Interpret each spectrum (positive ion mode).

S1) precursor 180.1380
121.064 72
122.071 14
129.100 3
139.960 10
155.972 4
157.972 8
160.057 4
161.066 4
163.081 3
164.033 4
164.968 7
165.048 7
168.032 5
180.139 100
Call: Ion formula C11H18NO+; adduct and structure open. Observed at 0.5 min.
Annotated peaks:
  121.064 = C8H9O+
  180.139 = precursor

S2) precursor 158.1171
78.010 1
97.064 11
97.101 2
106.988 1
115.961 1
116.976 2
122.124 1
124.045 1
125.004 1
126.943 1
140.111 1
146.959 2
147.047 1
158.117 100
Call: Ion formula C8H16NO2+; adduct and structure open. Observed at 2.3 min.
Annotated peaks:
  97.064 = C6H9O+
  97.101 = C7H13+
  158.117 = precursor

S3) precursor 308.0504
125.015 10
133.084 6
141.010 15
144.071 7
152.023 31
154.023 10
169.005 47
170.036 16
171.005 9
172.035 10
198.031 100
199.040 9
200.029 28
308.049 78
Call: [M+H]+ of C15H14ClNO2S: Clopidogrel carboxylic acid, O=C(O)C(c1ccccc1Cl)N1CCc2sccc2C1. Class: Carboxylic acids and derivatives. Observed at 2.9 min.
Candidates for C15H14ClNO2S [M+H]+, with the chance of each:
  Clopidogrel carboxylic acid, O=C(O)C(c1ccccc1Cl)N1CCc2sccc2C1, p=0.94
  other, p=0.06
Annotated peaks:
  125.015 = C7H6Cl+ chlorobenzyl
  141.010 = C7H6ClO+
  169.005 = C8H6ClO2+
  170.036 = C8H9ClNO+
  198.031 = C9H9ClNO2+
  200.029 = C9H11ClNS+
  308.049 = precursor

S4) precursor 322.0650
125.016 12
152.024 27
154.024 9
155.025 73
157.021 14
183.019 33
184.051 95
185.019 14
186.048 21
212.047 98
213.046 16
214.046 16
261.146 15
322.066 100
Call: Clopidogrel, C16H16ClNO2S, [M+H]+, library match (level 2). SMILES COC(=O)C(c1ccccc1Cl)N1CCc2sccc2C1. Observed at 4.8 min.
Annotated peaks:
  155.025 = C8H8ClO+
  183.019 = C9H8ClO2+
  184.051 = C9H11ClNO+
  212.047 = C10H11ClNO2+
  213.046 = C14H10Cl+
  322.066 = precursor

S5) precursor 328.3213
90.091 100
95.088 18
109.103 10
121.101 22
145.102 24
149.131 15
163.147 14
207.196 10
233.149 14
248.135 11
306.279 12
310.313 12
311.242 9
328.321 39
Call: Ion formula C20H42NO2+; adduct and structure open. Observed at 7.1 min.
Annotated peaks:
  90.091 = C4H12NO+
  121.101 = C9H13+
  149.131 = C11H17+
  328.321 = precursor

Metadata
Source: Homo sapiens
Mass spectrometer: maXis
Study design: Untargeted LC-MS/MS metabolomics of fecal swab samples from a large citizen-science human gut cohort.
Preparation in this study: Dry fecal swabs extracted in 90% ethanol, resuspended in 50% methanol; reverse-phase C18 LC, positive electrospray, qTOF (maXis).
Clinical group: unhealthy (not otherwise specified)
Material: feces
Extract: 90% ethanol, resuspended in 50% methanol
Dataset: AmericanGut3K dataset
